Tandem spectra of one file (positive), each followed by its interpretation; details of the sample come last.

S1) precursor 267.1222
249.7912 3
234.9434 12
234.8340 8
175.1126 3
143.9860 6
129.0542 25 C6H9O3+
122.0666 3
121.0645 100 C8H9O+
111.0405 7
96.0798 2
93.0703 23 C7H9+
91.0363 7
85.0283 28 C4H5O2+
83.0467 9
81.0328 2
77.0364 5
73.0271 13 C3H5O2+
71.0484 9 C4H7O+
69.0329 28 C4H5O+
61.0286 5 C2H5O2+
59.0479 6 C3H7O+
57.0333 15 C3H5O+
Which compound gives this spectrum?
Composition C14H19O5+; not identified further. Retention time: 801 s.
Ranked candidates for C14H20O6 [M+H-H2O]+: Cc1ccc(C2OC(CO)C(O)C(C(O)CO)O2)cc1, p=0.06; Cc1ccc(C2OCC(O)C(C(O)C(O)CO)O2)cc1, p=0.06; something else, p=0.88

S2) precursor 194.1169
194.1171 74 C11H16NO2+ (precursor)
182.9006 9
180.9039 8
178.2229 3
175.9975 15
158.9246 6
157.9268 4
151.0898 7
150.8712 5
148.9047 1
135.0824 2
135.0435 100 C8H7O2+ loss of C3H9N
130.0168 4
129.9874 5
84.9585 36
79.0503 6
58.0642 35 C3H8N+
Identity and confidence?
Composition C11H16NO2+; not identified further. Retention time: 156 s.
Ranked candidates for C11H16NO2 [M]+: (4-carboxyphenyl)methyl-trimethylazanium, C[N+](C)(C)Cc1ccc(C(=O)O)cc1, p=0.52; (3-carboxyphenyl)methyl-trimethylazanium, C[N+](C)(C)Cc1cccc(C(=O)O)c1, p=0.05; something else, p=0.43

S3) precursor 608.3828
591.3588 12
578.7902 3
551.3264 3
487.8589 3
353.2191 4
299.6729 4
297.2010 3
223.1491 4 C17H19+
221.1359 4
177.1107 39 C8H17O4+
145.0999 3
134.0898 3
133.0850 65 C6H13O3+
133.0641 3
131.0686 3
125.0577 3
121.1044 3
113.0606 3
89.0593 100 C4H9O2+
87.0434 5 C4H7O2+
81.0319 4
79.0559 3
Which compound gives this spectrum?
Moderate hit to HO-PEG13-OH, O(CCOCCO)CCOCCOCCOCCOCCOCCOCCOCCOCCOCCOCCO; C26H54O14 as [M+NH4]+. The formula is firmer than the structure. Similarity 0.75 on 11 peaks. Retention time: 561 s.

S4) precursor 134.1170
134.1158 11 C6H16NO2+ (precursor)
116.1075 6 C6H14NO+ loss of H2O
99.0972 3
98.0952 100 C6H12N+ loss of 2 H2O
92.0574 5
79.0288 1
70.0644 23 C4H8N+ loss of C2H8O2
59.0484 5 C3H7O+ loss of C3H9NO
58.0634 23
Annotation?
Tentative: Diisopropanolamine (C6H15NO2, [M+H]+), CC(O)CNCC(C)O, or a close isomer. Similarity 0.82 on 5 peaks. Retention time: 89 s.

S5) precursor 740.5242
740.5258 100 C41H75NO8P+ (precursor)
738.3881 1
738.2761 7
735.9835 4
733.5637 2
731.1550 2
728.8088 1
726.5640 1
723.9619 1
709.4607 1
708.8684 1
708.0457 2
691.3682 1
680.4431 1 C38H65O8P+•
600.5004 1
599.5555 1
599.5059 7 C39H67O4+
478.3386 1
454.2511 2
425.8725 3
323.2140 2
287.1615 2
Which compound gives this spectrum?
phosphatidylethanolamine; PE 36:4; C41H74NO8P; [M+H]+. Retention time: 934 s.

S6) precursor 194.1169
194.1172 59 C11H16NO2+ (precursor)
175.9719 5
170.9521 3
162.9191 4
158.9753 4
158.9017 5
150.9632 3
149.1158 14
145.9255 8
135.0849 1
135.0435 100 C8H7O2+ loss of C3H9N
122.0733 4
118.9881 6
98.9703 3
86.9473 10
85.0137 2
84.9597 35
82.9408 4
60.0437 8 C2H6NO+
59.0734 5
58.0655 30 C3H8N+
51.9390 5
What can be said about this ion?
Composition C11H16NO2+; not identified further. Retention time: 188 s.
Ranked candidates for C11H16NO2 [M]+: (4-carboxyphenyl)methyl-trimethylazanium, C[N+](C)(C)Cc1ccc(C(=O)O)cc1, p=0.52; (3-carboxyphenyl)methyl-trimethylazanium, C[N+](C)(C)Cc1cccc(C(=O)O)c1, p=0.05; something else, p=0.43

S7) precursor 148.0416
148.0418 12 C5H10NO2S+ (precursor)
131.0650 7
131.0163 91 C5H7O2S+ loss of NH3
114.9850 2
104.9993 25 C3H5O2S+ loss of C2H5N
93.0122 14
87.0346 1
86.9897 87 C3H3OS+ loss of C2H7NO
85.0110 36 C4H5S+ loss of CH5NO2
76.0517 4
76.0189 66
72.0029 25
68.9316 5
59.0298 2
58.9951 100 C2H3S+ loss of C3H7NO2
56.0860 2
56.0462 48
What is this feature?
Composition C5H10NO2S+; not identified further. Retention time: 123 s.

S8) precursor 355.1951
336.8866 4
307.1429 11
305.9009 1
305.8708 5
298.8900 1
297.8275 7
294.8210 1
291.1385 3
283.9494 1
277.1510 5
254.8919 6
251.8298 5
208.9532 1
176.0156 5
133.1181 2
133.0860 67 C6H13O3+
89.0952 2
89.0597 100 C4H9O2+
73.0281 56 C3H5O2+
Best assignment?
Composition C15H31O9+; not identified further. Another ion of the same compound would help confirm this. Retention time: 469 s.

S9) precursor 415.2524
379.1624 1
371.2258 1 C16H35O9+ loss of C2H4O
370.3862 4
344.8847 2
327.1990 2 C14H31O8+ loss of C4H8O2
235.0249 1
177.1109 13 C8H17O4+
135.0972 2
133.0851 58 C6H13O3+
91.0763 2 C4H11O2+
90.0656 4
89.1075 2
89.0595 100 C4H9O2+
73.0647 5
61.0294 2
What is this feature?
C18H38O10, [M+H]+: Nonaethylene glycol or an isomer (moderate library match). OCCOCCOCCOCCOCCOCCOCCOCCOCCO. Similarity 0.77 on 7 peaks. Retention time: 478 s.

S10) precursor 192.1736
192.1738 95 C13H22N+ (precursor)
160.9138 4
159.9559 5
156.9558 4
150.9525 4
147.9229 5
133.9737 6
133.0603 10
130.0105 7
125.9648 9
112.9628 6
106.0833 12
100.1102 47
95.0490 7
91.0539 100 C7H7+
88.0721 4
87.0441 6
86.0954 7 C5H12N+
84.9581 25
84.0779 8
82.9503 5
76.9268 7
Annotation?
Composition C13H22N+; not identified further. Retention time: 310 s.

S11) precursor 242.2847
242.2852 39 C16H36N+ (precursor)
191.9396 3
168.8642 2
95.0844 5
85.1011 19 C6H13+
71.0871 33
69.0702 1
57.0700 100 C4H9+
55.0543 7 C4H7+
Annotation?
Composition C16H36N+; not identified further. Likely class: Organonitrogen compounds. Retention time: 957 s.

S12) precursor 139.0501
139.0495 11 C6H7N2O2+ (precursor)
122.0492 4
121.0395 100 C6H5N2O+ loss of H2O
120.9534 12
111.0049 2
93.0423 14
92.9118 2
80.9465 5
74.9253 2
68.9975 7 C3HO2+ loss of C3H6N2
66.0328 2
What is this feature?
Likely formula C6H6N2O2 ([M+H]+, ion C6H7N2O2+). Retention time: 154 s.
Ranked candidates for C6H6N2O2 [M+H]+: 2-aminonicotinic acid, Nc1ncccc1C(=O)O, p=0.30; Urocanic acid, O=C(O)C=Cc1cnc[nH]1, p=0.11; something else, p=0.59

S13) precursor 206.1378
206.1386 28 C9H20NO4+ (precursor)
188.1270 40 C9H18NO3+ loss of H2O
170.1172 4 C9H16NO2+ loss of 2 H2O
153.8904 6
141.9328 4
124.1074 2
109.0457 2
102.0546 31 C4H8NO2+ (*C(=O)NCCCO)
97.9447 2
95.0504 2
88.0352 2
87.0769 2
87.0413 2
86.0595 3 C4H8NO+
84.0432 3 C4H6NO+
76.0762 100 C3H10NO+
74.0217 21
73.0264 4
69.0675 3
59.0490 8 C3H7O+
58.0651 17 C3H8N+
57.0688 11 C4H9+
What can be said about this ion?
Neutral formula C9H19NO4 ([M+H]+); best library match Dexpanthenol, SMILES CC(C)(CO)C(O)C(=O)NCCCO. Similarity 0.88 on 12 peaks. Retention time: 287 s.

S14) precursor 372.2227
354.8240 3
333.7613 4
327.1986 8 C14H31O8+ loss of CH3NO
326.8685 6
290.7741 4
287.8353 6
287.0748 5
239.1431 5
205.0126 3
197.0729 4
177.1110 8 C8H17O4+
177.0312 6
151.1071 4
151.0926 10
134.0952 4
133.0851 30 C6H13O3+
117.0555 4
101.0592 7 C5H9O2+
89.0585 100 C4H9O2+
88.0459 5
73.0282 52 C3H5O2+
58.0643 3
Which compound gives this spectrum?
Likely formula C15H30O9 ([M+NH4]+, ion C15H34NO9+). Retention time: 469 s.
Ranked candidates for C15H30O9 [M+NH4]+: O=COCCOCCOCCOCCOCCOCCOCCO (in silico), p=0.22; O=C(O)CCOCCOCCOCCOCCOCCOCCO, p=0.05; something else, p=0.73

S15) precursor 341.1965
323.1859 22 C18H27O5+ loss of H2O
309.1621 6
295.1980 7
277.2015 11
277.0815 3
276.9657 5
267.1225 100 C14H19O5+ loss of C4H10O
258.9487 4
204.9573 3
191.0011 2
164.1133 6
163.1124 41 C11H15O+
161.0821 3
149.0593 13 C9H9O2+
119.0707 12 C5H11O3+
108.0510 4
107.0494 16 C7H7O+
101.0557 3
99.0421 2
71.0498 14 C4H7O+
57.0694 12 C4H9+
55.0541 7 C4H7+
Identity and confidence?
Likely formula C18H28O6 ([M+H]+, ion C18H29O6+). Likely class: Benzene and substituted derivatives. Retention time: 868 s.
Ranked candidates for C18H28O6 [M+H]+: CC(C)(C)c1cc(CCC(=O)OCC(CO)(CO)CO)ccc1O (in silico), p=0.21; something else, p=0.79

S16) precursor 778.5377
778.5391 100 C42H78NNaO8P+ (precursor)
754.5281 12
720.4635 8 C39H70NaO8P+•
719.4641 80 C39H69NaO8P+ loss of C3H9N
637.5269 7
596.4722 11
595.4710 71
573.4881 15 C37H65O4+
478.3295 10 C24H49NO6P+
425.4456 9
397.4176 12
325.2668 6
223.1246 13
184.0726 6
153.1317 8
146.9837 57 C4H4O4P+
133.0864 9
93.0690 10 C7H9+
89.0601 25
86.0965 20 C5H12N+
74.0468 11
67.0522 9
What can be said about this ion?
Formula C42H78NO8P ([M+Na]+), rings plus double bonds: 5. No structure assigned. Retention time: 989 s.

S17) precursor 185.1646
185.1634 93 C10H21N2O+ (precursor)
168.1369 16 C10H18NO+ loss of NH3
166.8595 2
157.1648 2
152.9618 2
152.9019 5
148.9596 2
140.9781 6
139.0193 6
136.9800 11
123.1163 57 C9H15+ loss of CH6N2O
120.9540 8
115.0036 1
114.9089 3
112.1335 2
112.0756 100 C6H10NO+ loss of C4H11N
104.9592 4
84.9592 3
84.0794 15 C5H10N+
83.0490 12 C5H7O+
81.0692 14 C6H9+
58.0653 18 C3H8N+
What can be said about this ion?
Composition C10H21N2O+; not identified further. Retention time: 162 s.

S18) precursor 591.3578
559.2874 4
506.1971 2
445.2624 2
309.1877 3
283.1728 2
273.1949 3
265.1645 3 C12H25O6+
221.1402 3
201.1257 2
183.0998 3
177.1120 16 C8H17O4+
141.0564 3
135.1014 3 C6H15O3+
133.0848 72 C6H13O3+
131.0688 11 C6H11O3+
125.0539 3
109.0641 4
101.0609 2
99.0422 3
89.0594 100 C4H9O2+
87.0440 5 C4H7O2+
55.0526 2
What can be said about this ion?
Tentative: HO-PEG13-OH (C26H54O14, [M+H]+), OCCOCCOCCOCCOCCOCCOCCOCCOCCOCCOCCOCCOCCO, or a close isomer. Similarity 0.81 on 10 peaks. Retention time: 560 s.

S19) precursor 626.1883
600.8136 7
591.1534 12
585.3109 9
577.1343 13 C30H25O12+ loss of CH7NO
547.1238 11 C29H23O11+ loss of C2H9NO2
512.9529 5
497.1549 5 C30H25O7+
429.7387 6
429.1202 67 C25H19NO6+•
399.1083 38 C21H19O8+
388.1240 7 C16H22NO10+
385.0909 10 C20H17O8+
375.7042 6
237.0753 52 C12H13O5+
207.0976 9
207.0645 100 C11H11O4+
166.0934 6
163.0407 37
133.0865 7 C6H13O3+
93.0656 10
89.0596 22 C4H9O2+
80.9444 5
What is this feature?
Composition C31H32NO13+; not identified further. Retention time: 930 s.

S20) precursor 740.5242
740.5248 100 C41H75NO8P+ (precursor)
730.5697 1
728.5319 3
726.5513 1
725.6015 1
725.5565 3
722.4966 1
712.4772 1
709.0015 1
708.8684 1
708.1478 2
678.2864 1
672.1925 2
669.4347 1 C36H64NO8P+•
600.5041 1
599.5013 6 C39H67O4+
599.1112 1
351.7580 2
316.2845 1 C18H38NO3+
316.1355 2
294.9995 1
216.0616 1 C5H15NO6P+
What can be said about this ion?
Lipid: PE 36:4 (C41H74NO8P, [M+H]+). Retention time: 971 s.

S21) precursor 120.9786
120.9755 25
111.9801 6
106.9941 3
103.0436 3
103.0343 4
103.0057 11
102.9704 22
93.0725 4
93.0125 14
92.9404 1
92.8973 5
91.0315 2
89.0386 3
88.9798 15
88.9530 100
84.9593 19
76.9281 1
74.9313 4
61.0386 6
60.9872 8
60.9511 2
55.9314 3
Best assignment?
No confident match or formula. Retention time: 491 s.

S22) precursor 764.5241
624.5037 20
623.5057 100 C41H67O4+
621.7443 5
524.4725 5
479.3362 5
477.3113 5 C28H46O4P+
476.3142 8 C24H47NO6P+
453.4756 20
450.3052 4
385.2852 4
187.1510 8
184.0716 9 C5H15NO4P+
171.1130 8
157.1026 5
154.0776 7
146.9795 4
133.1030 10
131.0829 6
126.0928 5
85.1004 5 C6H13+
79.0547 8 C6H7+
57.0708 4 C4H9+
Which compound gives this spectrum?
Composition C43H75NO8P+; not identified further. Likely class: Glycerophospholipids. Retention time: 974 s.

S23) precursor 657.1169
657.1177 100 C21H26FN4O19+ (precursor)
641.0520 4
640.1019 2
639.1039 13 C21H24FN4O18+ loss of H2O
638.1183 2
637.1132 37 C21H25N4O19+ loss of HF
613.1096 2
582.0626 2 C18H20N3O19+ loss of C3H6FN
562.0820 3
528.0760 15
510.0716 5
476.8038 2
433.0462 3
400.0355 3
384.0245 23 C7H14NO17+
364.0161 3
352.0562 3
350.0387 5
318.0631 9
288.0681 3
278.0732 2
226.0626 2 C9H9FN3O3+
Which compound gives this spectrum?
C21H26FN4O19+ fits the precursor and fragments; [M+H]+ of C21H25FN4O19. Structure not assigned. Retention time: 173 s.

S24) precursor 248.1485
248.1478 41 C11H22NO5+ (precursor)
212.9378 4
210.8520 4
189.0758 18 C8H13O5+ loss of C3H9N
145.0488 7
144.1021 6 C7H14NO2+
105.0544 3
103.0388 26 C4H7O3+
85.0618 2
85.0276 100 C4H5O2+
84.9590 7
80.9475 14
60.0796 29 C3H10N+
Best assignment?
[M+H]+ of CAR 4:0;O, C11H21NO5; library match, given at the level the spectrum supports. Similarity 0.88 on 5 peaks. Retention time: 140 s.

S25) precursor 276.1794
276.1782 50 C13H26NO5+ (precursor)
259.0776 12
259.0148 7
232.8813 16
232.1657 13
226.8956 11
220.8775 6
217.1045 16
199.0934 6
194.8821 6
162.9383 6
155.1181 7
145.0452 13
144.1028 8
134.9383 8
128.0001 8
115.0711 6
90.9745 16
85.0277 100 C4H5O2+
84.9588 22
69.0683 17
60.0816 7 C3H10N+
Annotation?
Fragments are those of a acylcarnitine. Mass fits CAR 6:0;O, C13H25NO5, as [M+H]+. Retention time: 291 s.

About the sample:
Source: Mus musculus
Mass spectrometer: 6545 Q-TOF LC/MS
This injection: extract: chloroform-methanol-water (1:3:1); health: ARDS; latitude and longitude as deposited: 40.00 N, 83.02 W; treatment: ARDS, engineered EVs (IL4); material: bronchoalveolar lavage fluid
Dataset: Untargeted metabolomics of mice BALF (treatment of ARDS with EVs) (POS mode 1E4 1E3)
Accession: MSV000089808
